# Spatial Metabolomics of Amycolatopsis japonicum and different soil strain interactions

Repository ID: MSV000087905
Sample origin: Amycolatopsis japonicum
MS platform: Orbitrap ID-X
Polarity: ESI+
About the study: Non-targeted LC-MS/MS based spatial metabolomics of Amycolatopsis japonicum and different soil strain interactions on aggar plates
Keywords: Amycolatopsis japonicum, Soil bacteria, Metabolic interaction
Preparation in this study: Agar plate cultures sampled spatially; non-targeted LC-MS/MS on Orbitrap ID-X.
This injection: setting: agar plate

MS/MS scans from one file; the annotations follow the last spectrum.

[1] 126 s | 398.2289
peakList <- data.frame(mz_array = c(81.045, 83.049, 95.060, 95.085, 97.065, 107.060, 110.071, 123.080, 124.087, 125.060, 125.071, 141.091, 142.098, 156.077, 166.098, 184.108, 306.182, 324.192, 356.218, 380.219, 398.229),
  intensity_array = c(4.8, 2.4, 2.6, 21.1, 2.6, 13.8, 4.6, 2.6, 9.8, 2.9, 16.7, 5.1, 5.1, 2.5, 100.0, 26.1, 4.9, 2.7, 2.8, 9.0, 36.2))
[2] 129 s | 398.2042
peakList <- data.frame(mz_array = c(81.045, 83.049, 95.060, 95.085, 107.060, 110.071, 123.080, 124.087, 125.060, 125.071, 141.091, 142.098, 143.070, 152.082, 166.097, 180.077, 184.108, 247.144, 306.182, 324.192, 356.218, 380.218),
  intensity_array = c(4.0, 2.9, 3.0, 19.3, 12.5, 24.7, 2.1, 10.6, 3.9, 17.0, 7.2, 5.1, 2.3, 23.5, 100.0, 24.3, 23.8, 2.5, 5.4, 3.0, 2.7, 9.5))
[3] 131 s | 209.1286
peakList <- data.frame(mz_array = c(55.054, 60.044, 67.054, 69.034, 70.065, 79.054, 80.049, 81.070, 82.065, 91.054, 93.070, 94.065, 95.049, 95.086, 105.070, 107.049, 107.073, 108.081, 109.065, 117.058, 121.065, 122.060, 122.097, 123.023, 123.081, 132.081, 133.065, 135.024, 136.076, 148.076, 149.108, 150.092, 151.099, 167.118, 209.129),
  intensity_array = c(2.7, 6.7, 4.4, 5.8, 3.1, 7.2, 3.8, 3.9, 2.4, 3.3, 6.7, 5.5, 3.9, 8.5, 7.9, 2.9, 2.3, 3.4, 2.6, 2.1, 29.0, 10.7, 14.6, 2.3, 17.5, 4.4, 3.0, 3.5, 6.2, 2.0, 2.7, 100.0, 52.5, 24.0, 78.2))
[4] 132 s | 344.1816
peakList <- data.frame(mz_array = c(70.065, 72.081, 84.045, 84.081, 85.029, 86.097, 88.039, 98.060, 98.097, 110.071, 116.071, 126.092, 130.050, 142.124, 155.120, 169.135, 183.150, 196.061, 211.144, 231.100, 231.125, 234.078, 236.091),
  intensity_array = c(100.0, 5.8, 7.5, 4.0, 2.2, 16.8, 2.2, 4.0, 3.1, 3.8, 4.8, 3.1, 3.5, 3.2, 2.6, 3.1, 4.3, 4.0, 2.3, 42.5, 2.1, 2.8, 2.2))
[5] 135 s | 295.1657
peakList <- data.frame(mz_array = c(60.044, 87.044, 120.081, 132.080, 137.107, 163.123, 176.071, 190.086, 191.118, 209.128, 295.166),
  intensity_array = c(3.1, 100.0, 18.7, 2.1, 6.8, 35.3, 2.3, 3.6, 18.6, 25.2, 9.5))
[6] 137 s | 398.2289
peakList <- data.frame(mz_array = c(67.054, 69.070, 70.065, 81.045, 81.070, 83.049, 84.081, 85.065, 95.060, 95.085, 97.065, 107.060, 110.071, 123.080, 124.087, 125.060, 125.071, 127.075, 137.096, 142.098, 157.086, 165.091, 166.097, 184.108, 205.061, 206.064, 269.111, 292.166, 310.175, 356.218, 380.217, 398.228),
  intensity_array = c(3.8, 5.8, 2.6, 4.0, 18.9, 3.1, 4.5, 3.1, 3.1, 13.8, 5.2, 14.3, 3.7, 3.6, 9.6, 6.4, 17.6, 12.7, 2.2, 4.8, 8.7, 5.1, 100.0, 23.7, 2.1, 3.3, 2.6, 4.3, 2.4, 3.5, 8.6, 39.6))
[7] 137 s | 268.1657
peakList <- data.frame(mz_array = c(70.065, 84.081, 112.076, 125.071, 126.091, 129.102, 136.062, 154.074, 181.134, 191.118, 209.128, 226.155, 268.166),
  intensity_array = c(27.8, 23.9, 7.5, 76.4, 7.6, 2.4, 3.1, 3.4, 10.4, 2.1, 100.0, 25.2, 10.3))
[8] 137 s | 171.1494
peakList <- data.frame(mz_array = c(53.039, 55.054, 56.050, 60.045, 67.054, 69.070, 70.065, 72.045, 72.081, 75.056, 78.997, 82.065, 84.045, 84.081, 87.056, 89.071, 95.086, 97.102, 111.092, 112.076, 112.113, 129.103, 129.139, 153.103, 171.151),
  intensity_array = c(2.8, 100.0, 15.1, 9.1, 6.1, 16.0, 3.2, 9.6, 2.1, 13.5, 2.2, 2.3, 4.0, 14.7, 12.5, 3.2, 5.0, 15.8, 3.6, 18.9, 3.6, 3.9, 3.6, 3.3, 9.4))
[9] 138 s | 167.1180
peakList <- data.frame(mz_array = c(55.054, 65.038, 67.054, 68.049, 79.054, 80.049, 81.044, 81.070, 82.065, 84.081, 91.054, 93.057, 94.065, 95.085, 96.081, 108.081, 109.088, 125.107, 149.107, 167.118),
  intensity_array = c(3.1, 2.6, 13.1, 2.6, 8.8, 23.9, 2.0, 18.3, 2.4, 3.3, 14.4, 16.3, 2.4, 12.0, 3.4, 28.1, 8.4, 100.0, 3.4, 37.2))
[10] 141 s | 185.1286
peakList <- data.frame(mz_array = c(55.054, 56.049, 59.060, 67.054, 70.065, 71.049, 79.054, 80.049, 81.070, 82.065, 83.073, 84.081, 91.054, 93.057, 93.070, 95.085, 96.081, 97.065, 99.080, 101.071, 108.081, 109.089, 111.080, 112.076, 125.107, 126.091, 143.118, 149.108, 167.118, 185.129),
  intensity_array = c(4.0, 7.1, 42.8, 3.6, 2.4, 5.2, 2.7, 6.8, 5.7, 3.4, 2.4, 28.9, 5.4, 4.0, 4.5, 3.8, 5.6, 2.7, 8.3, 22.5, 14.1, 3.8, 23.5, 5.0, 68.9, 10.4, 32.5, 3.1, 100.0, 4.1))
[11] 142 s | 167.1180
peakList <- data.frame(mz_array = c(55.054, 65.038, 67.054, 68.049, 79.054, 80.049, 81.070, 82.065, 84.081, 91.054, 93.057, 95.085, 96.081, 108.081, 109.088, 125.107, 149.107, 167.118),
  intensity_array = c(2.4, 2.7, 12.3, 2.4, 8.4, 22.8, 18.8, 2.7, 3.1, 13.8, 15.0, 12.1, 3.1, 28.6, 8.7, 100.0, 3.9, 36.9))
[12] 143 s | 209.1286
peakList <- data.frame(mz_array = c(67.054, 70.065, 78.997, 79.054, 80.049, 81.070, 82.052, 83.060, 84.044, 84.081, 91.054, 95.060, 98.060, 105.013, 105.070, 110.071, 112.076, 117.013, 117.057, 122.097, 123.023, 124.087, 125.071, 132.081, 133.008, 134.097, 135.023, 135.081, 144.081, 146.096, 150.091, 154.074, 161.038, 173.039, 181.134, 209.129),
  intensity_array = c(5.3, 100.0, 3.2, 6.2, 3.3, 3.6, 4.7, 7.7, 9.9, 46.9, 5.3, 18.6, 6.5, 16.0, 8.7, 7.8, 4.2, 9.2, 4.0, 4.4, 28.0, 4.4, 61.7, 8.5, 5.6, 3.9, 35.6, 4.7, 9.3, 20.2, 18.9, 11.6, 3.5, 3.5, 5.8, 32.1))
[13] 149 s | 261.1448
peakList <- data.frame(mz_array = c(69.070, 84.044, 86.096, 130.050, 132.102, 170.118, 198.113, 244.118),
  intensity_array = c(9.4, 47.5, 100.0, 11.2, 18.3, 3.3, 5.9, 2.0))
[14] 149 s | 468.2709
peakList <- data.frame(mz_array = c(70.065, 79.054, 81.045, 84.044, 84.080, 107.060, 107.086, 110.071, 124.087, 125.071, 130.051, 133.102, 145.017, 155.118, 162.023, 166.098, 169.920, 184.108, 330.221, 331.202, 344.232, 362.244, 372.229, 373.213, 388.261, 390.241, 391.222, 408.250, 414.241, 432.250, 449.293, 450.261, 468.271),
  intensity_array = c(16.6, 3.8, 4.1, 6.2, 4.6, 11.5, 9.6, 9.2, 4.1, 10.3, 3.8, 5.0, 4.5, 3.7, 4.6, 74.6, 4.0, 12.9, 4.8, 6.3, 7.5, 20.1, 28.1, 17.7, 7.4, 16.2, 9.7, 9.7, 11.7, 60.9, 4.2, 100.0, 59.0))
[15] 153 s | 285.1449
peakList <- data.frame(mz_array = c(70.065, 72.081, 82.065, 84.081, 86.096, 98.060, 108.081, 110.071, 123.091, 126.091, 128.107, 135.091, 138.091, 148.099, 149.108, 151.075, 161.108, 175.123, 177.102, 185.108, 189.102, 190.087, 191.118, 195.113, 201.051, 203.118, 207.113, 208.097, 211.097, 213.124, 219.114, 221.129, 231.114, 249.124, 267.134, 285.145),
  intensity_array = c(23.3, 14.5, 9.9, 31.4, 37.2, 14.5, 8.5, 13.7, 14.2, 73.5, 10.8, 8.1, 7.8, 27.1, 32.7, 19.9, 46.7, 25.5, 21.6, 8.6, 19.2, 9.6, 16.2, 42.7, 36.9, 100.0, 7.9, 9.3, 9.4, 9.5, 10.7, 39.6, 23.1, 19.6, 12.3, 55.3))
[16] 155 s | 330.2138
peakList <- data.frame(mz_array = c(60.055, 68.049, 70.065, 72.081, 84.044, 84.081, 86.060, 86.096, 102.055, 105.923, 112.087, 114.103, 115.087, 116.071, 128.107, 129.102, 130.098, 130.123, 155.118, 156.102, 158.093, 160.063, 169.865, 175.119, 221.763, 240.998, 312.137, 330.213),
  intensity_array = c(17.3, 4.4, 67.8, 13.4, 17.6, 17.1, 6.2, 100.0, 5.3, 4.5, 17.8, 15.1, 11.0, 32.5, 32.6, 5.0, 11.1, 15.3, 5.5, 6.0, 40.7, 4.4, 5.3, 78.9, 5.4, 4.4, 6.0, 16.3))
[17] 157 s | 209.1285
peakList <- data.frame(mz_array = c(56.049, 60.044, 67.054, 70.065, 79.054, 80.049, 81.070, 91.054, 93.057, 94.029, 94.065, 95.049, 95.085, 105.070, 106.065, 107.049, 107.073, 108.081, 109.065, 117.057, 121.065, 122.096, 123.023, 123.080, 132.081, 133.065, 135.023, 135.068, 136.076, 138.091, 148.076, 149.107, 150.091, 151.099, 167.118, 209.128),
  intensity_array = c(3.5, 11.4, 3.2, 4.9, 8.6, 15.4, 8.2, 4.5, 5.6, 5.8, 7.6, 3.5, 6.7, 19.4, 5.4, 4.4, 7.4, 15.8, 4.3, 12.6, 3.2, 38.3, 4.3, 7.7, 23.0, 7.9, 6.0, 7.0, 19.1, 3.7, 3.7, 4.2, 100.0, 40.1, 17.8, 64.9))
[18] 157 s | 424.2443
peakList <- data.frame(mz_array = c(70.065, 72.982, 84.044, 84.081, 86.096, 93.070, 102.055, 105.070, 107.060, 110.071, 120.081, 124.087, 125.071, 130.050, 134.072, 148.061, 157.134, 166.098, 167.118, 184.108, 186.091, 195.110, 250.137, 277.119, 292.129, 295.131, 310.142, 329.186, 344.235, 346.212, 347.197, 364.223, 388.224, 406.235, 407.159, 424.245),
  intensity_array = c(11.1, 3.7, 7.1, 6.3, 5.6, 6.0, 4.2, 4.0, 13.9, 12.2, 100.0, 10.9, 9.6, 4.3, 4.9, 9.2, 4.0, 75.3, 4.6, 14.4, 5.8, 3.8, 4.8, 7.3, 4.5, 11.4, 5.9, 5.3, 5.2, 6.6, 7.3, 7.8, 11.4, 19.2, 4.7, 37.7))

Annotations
1 (398.2289): Likely formula C19H31N3O6 ([M+H]+, ion C19H32N3O6+). Estimated probability 0.99.
Peak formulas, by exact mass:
398.229 = precursor
380.219 = C19H30N3O5+ (loss of H2O)
306.182 = C16H24N3O3+ (loss of C3H8O3)
184.108 = C8H14N3O2+
166.098 = C8H12N3O+
142.098 = C6H12N3O+
141.091 = C8H13O2+
125.071 = C6H9N2O+
124.087 = C6H10N3+
110.071 = C5H8N3+
107.060 = C6H7N2+
95.085 = C7H11+
81.045 = C4H5N2+
2 (398.2042): Likely formula C17H27N5O6 ([M+H]+, ion C17H28N5O6+). Likely class: Polypeptides. Estimated probability 0.96.
Peak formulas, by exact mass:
306.182 = C16H24N3O3+ (loss of CH4N2O3)
184.108 = C8H14N3O2+
180.077 = C8H10N3O2+
166.097 = C8H12N3O+
152.082 = C7H10N3O+
142.098 = C6H12N3O+
141.091 = C8H13O2+
125.071 = C6H9N2O+
124.087 = C6H10N3+
110.071 = C5H8N3+
107.060 = C6H7N2+
95.085 = C7H11+
81.045 = C4H5N2+
Chance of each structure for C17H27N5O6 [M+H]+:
0.08 CC(=O)NC(Cc1cnc[nH]1)C(=O)NC(CC(C)C)C(=O)NC(CO)C(=O)O (in silico)
0.04 CCC(C)C(NC(=O)C(Cc1cnc[nH]1)NC(C)=O)C(=O)NC(CO)C(=O)O (in silico)
0.88 not listed
3 (209.1286): Composition C11H17N2O2+; not identified further.
Peak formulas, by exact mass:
209.129 = precursor
167.118 = C9H15N2O+ (loss of C2H2O)
151.099 = C9H13NO+•
150.092 = C9H12NO+ (loss of C2H5NO)
136.076 = C8H10NO+ (loss of C3H7NO)
132.081 = C9H10N+ (loss of C2H7NO2)
123.081 = C8H11O+ (loss of C3H6N2O)
122.097 = C8H12N+ (loss of C3H5NO2)
122.060 = C7H8NO+ (loss of C4H9NO)
121.065 = C8H9O+ (loss of C3H8N2O)
105.070 = C8H9+
95.086 = C7H11+
94.065 = C6H8N+
93.070 = C7H9+
79.054 = C6H7+
69.034 = C4H5O+
67.054 = C5H7+
60.044 = C2H6NO+
4 (344.1816): Likely formula C15H25N3O6 ([M+H]+, ion C15H26N3O6+). Likely class: Polypeptides.
Peak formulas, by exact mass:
231.100 = C12H13N3O2+•
196.061 = C9H10NO4+
183.150 = C10H19N2O+
116.071 = C5H10NO2+
98.060 = C5H8NO+
86.097 = C5H12N+
84.081 = C5H10N+
84.045 = C4H6NO+
72.081 = C4H10N+
70.065 = C4H8N+
Chance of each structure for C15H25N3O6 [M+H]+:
0.49 Ile-Asp-Pro, CCC(C)C(N)C(=O)NC(CC(=O)O)C(=O)N1CCCC1C(=O)O
0.11 Leu-Asp-Pro, CC(C)CC(N)C(=O)NC(CC(=O)O)C(=O)N1CCCC1C(=O)O
0.40 not listed
5 (295.1657): Tentative composition C15H23N2O4+.
Peak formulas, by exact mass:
295.166 = precursor
209.128 = C11H17N2O2+ (loss of C4H6O2)
191.118 = C11H15N2O+
163.123 = C10H15N2+
137.107 = C8H13N2+
120.081 = C8H10N+
87.044 = C4H7O2+
6 (398.2289): Likely formula C19H31N3O6 ([M+H]+, ion C19H32N3O6+). Estimated probability 0.96.
Peak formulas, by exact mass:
398.228 = precursor
380.217 = C19H30N3O5+ (loss of H2O)
292.166 = C15H22N3O3+
184.108 = C8H14N3O2+
166.097 = C8H12N3O+
165.091 = C10H13O2+
157.086 = C8H13O3+
142.098 = C6H12N3O+
127.075 = C7H11O2+
125.071 = C6H9N2O+
125.060 = C7H9O2+
124.087 = C6H10N3+
107.060 = C6H7N2+
97.065 = C6H9O+
95.085 = C7H11+
84.081 = C5H10N+
81.070 = C6H9+
69.070 = C5H9+
7 (268.1657): Likely formula C13H21N3O3 ([M+H]+, ion C13H22N3O3+). Likely class: Carboxylic acids and derivatives. Estimated probability 0.91.
Peak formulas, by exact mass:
268.166 = precursor
226.155 = C11H20N3O2+ (loss of C2H2O)
209.128 = C11H17N2O2+ (loss of C2H5NO)
181.134 = C10H17N2O+ (loss of C3H5NO2)
126.091 = C7H12NO+
125.071 = C6H9N2O+
112.076 = C6H10NO+
84.081 = C5H10N+
70.065 = C4H8N+
Chance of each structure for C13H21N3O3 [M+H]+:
0.21 CC(=O)NCCCCC1NC(=O)C2CCCN2C1=O (in silico)
0.79 not listed
8 (171.1494): Likely formula C9H18N2O ([M+H]+, ion C9H19N2O+). Estimated probability 0.92.
Peak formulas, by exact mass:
171.151 = precursor
112.076 = C6H10NO+ (loss of C3H9N)
97.102 = C7H13+ (loss of C2H6N2O)
95.086 = C7H11+ (loss of C2H8N2O)
87.056 = C3H7N2O+ (loss of C6H12)
84.081 = C5H10N+ (loss of C4H9NO)
84.045 = C4H6NO+ (loss of C5H13N)
75.056 = C2H7N2O+ (loss of C7H12)
72.045 = C3H6NO+ (loss of C6H13N)
69.070 = C5H9+
67.054 = C5H7+
60.045 = C2H6NO+
56.050 = C3H6N+
55.054 = C4H7+
9 (167.1180): Composition C9H15N2O+; not identified further. Estimated probability 1.00.
Peak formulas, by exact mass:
167.118 = precursor
125.107 = C7H13N2+ (loss of C2H2O)
108.081 = C7H10N+ (loss of C2H5NO)
95.085 = C7H11+ (loss of C2H4N2O)
93.057 = C6H7N+•
91.054 = C7H7+ (loss of C2H8N2O)
81.070 = C6H9+ (loss of C3H6N2O)
80.049 = C5H6N+ (loss of C4H9NO)
79.054 = C6H7+ (loss of C3H8N2O)
67.054 = C5H7+
10 (185.1286): Composition C9H17N2O2+; not identified further.
Peak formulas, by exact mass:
185.129 = precursor
167.118 = C9H15N2O+ (loss of H2O)
143.118 = C7H15N2O+ (loss of C2H2O)
126.091 = C7H12NO+ (loss of C2H5NO)
125.107 = C7H13N2+ (loss of C2H4O2)
112.076 = C6H10NO+ (loss of C3H7NO)
111.080 = C7H11O+ (loss of C2H6N2O)
108.081 = C7H10N+ (loss of C2H7NO2)
101.071 = C4H9N2O+ (loss of C5H8O)
99.080 = C6H11O+ (loss of C3H6N2O)
96.081 = C6H10N+ (loss of C3H7NO2)
93.070 = C7H9+ (loss of C2H8N2O2)
91.054 = C7H7+ (loss of C2H10N2O2)
84.081 = C5H10N+
81.070 = C6H9+
80.049 = C5H6N+
71.049 = C4H7O+
59.060 = C2H7N2+
56.049 = C3H6N+
11 (167.1180): Composition C9H15N2O+; not identified further. Estimated probability 1.00.
Peak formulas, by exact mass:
167.118 = precursor
125.107 = C7H13N2+ (loss of C2H2O)
108.081 = C7H10N+ (loss of C2H5NO)
95.085 = C7H11+ (loss of C2H4N2O)
93.057 = C6H7N+•
91.054 = C7H7+ (loss of C2H8N2O)
81.070 = C6H9+ (loss of C3H6N2O)
80.049 = C5H6N+ (loss of C4H9NO)
79.054 = C6H7+ (loss of C3H8N2O)
67.054 = C5H7+
12 (209.1286): Composition C11H17N2O2+; not identified further. Likely class: Carboxylic acids and derivatives.
Peak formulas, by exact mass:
209.129 = precursor
181.134 = C10H17N2O+ (loss of CO)
154.074 = C7H10N2O2+•
150.091 = C9H12NO+ (loss of C2H5NO)
146.096 = C10H12N+ (loss of CH5NO2)
144.081 = C10H10N+ (loss of CH7NO2)
135.081 = C9H11O+ (loss of C2H6N2O)
132.081 = C9H10N+ (loss of C2H7NO2)
125.071 = C6H9N2O+ (loss of C5H8O)
122.097 = C8H12N+ (loss of C3H5NO2)
112.076 = C6H10NO+ (loss of C5H7NO)
105.070 = C8H9+
98.060 = C5H8NO+
95.060 = C5H7N2+
91.054 = C7H7+
84.081 = C5H10N+
84.044 = C4H6NO+
83.060 = C4H7N2+
79.054 = C6H7+
70.065 = C4H8N+
67.054 = C5H7+
13 (261.1448): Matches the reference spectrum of gamma-Glutamylleucine. Formula C11H20N2O5, ion [M+H]+, structure CC(C)CC(NC(=O)CCC(N)C(=O)O)C(=O)O. Regioisomers cannot be ruled out by MS2. Class: Organic acids and derivatives > Carboxylic acids and derivatives.
Peak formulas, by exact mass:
244.118 = C11H18NO5+ (loss of NH3)
198.113 = C10H16NO3+ (loss of CH5NO2)
170.118 = C9H16NO2+ (loss of C2H5NO3)
132.102 = C6H14NO2+
130.050 = C5H8NO3+
86.096 = C5H12N+
84.044 = C4H6NO+
14 (468.2709): Formula C23H37N3O7 ([M+H]+), rings plus double bonds: 7. No structure assigned.
Peak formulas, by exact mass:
468.271 = precursor
450.261 = C23H36N3O6+ (loss of H2O)
432.250 = C23H34N3O5+ (loss of 2 H2O)
408.250 = C21H34N3O5+ (loss of C2H4O2)
391.222 = C21H31N2O5+ (loss of C2H7NO2)
373.213 = C21H29N2O4+ (loss of C2H9NO3)
362.244 = C20H32N3O3+
344.232 = C20H30N3O2+
331.202 = C19H27N2O3+
184.108 = C8H14N3O2+
166.098 = C8H12N3O+
133.102 = C10H13+
125.071 = C6H9N2O+
124.087 = C6H10N3+
110.071 = C5H8N3+
107.086 = C8H11+
107.060 = C6H7N2+
84.080 = C5H10N+
84.044 = C4H6NO+
81.045 = C4H5N2+
70.065 = C4H8N+
15 (285.1449): Composition C13H21N2O5+; not identified further. This ion alone may not settle the call.
Peak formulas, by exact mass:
285.145 = precursor
267.134 = C13H19N2O4+ (loss of H2O)
249.124 = C13H17N2O3+ (loss of 2 H2O)
221.129 = C12H17N2O2+ (loss of CH2O2 + H2O)
219.114 = C12H15N2O2+ (loss of CH6O3)
208.097 = C11H14NO3+ (loss of C2H7NO2)
207.113 = C11H15N2O2+ (loss of C2H6O3)
203.118 = C12H15N2O+ (loss of CH6O4)
201.051 = C7H9N2O5+ (loss of C6H12)
195.113 = C10H15N2O2+ (loss of C3H6O3)
191.118 = C11H15N2O+ (loss of C2H6O4)
190.087 = C11H12NO2+ (loss of C2H9NO3)
189.102 = C11H13N2O+ (loss of C2H8O4)
177.102 = C10H13N2O+
175.123 = C11H15N2+
161.108 = C10H13N2+
151.075 = C9H11O2+
149.108 = C9H13N2+
148.099 = C9H12N2+•
138.091 = C8H12NO+
135.091 = C8H11N2+
128.107 = C7H14NO+
126.091 = C7H12NO+
123.091 = C7H11N2+
108.081 = C7H10N+
98.060 = C5H8NO+
86.096 = C5H12N+
84.081 = C5H10N+
82.065 = C5H8N+
72.081 = C4H10N+
70.065 = C4H8N+
16 (330.2138): Likely formula C14H27N5O4 ([M+H]+, ion C14H28N5O4+). Estimated probability 0.97.
Peak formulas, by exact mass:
330.213 = precursor
175.119 = C6H15N4O2+
158.093 = C6H12N3O2+
156.102 = C8H14NO2+
155.118 = C8H15N2O+
130.123 = C7H16NO+
130.098 = C5H12N3O+
129.102 = C6H13N2O+
128.107 = C7H14NO+
116.071 = C5H10NO2+
115.087 = C5H11N2O+
114.103 = C5H12N3+
112.087 = C5H10N3+
102.055 = C4H8NO2+
86.096 = C5H12N+
86.060 = C4H8NO+
84.081 = C5H10N+
84.044 = C4H6NO+
72.081 = C4H10N+
70.065 = C4H8N+
68.049 = C4H6N+
17 (209.1285): Composition C11H17N2O2+; not identified further. Estimated probability 0.99.
Peak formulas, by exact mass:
209.128 = precursor
167.118 = C9H15N2O+ (loss of C2H2O)
151.099 = C9H13NO+•
150.091 = C9H12NO+ (loss of C2H5NO)
149.107 = C9H13N2+ (loss of C2H4O2)
136.076 = C8H10NO+ (loss of C3H7NO)
133.065 = C9H9O+ (loss of C2H8N2O)
132.081 = C9H10N+ (loss of C2H7NO2)
123.080 = C8H11O+ (loss of C3H6N2O)
122.096 = C8H12N+ (loss of C3H5NO2)
117.057 = C8H7N+•
109.065 = C7H9O+
108.081 = C7H10N+
107.049 = C7H7O+
106.065 = C7H8N+
105.070 = C8H9+
95.085 = C7H11+
94.065 = C6H8N+
94.029 = C5H4NO+
91.054 = C7H7+
81.070 = C6H9+
80.049 = C5H6N+
79.054 = C6H7+
70.065 = C4H8N+
60.044 = C2H6NO+
18 (424.2443): Tentative composition C21H34N3O6+.
Peak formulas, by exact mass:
424.245 = precursor
388.224 = C21H30N3O4+ (loss of 2 H2O)
364.223 = C19H30N3O4+ (loss of C2H4O2)
347.197 = C19H27N2O4+ (loss of C2H7NO2)
346.212 = C19H28N3O3+ (loss of C2H6O3)
329.186 = C19H25N2O3+ (loss of C2H9NO3)
292.129 = C14H18N3O4+
186.091 = C12H12NO+
184.108 = C8H14N3O2+
167.118 = C9H15N2O+
166.098 = C8H12N3O+
157.134 = C8H17N2O+
148.061 = C5H10NO4+
134.072 = C7H8N3+
130.050 = C5H8NO3+
125.071 = C6H9N2O+
124.087 = C6H10N3+
120.081 = C8H10N+
110.071 = C5H8N3+
107.060 = C6H7N2+
102.055 = C4H8NO2+
93.070 = C7H9+
86.096 = C5H12N+
84.081 = C5H10N+
84.044 = C4H6NO+
70.065 = C4H8N+
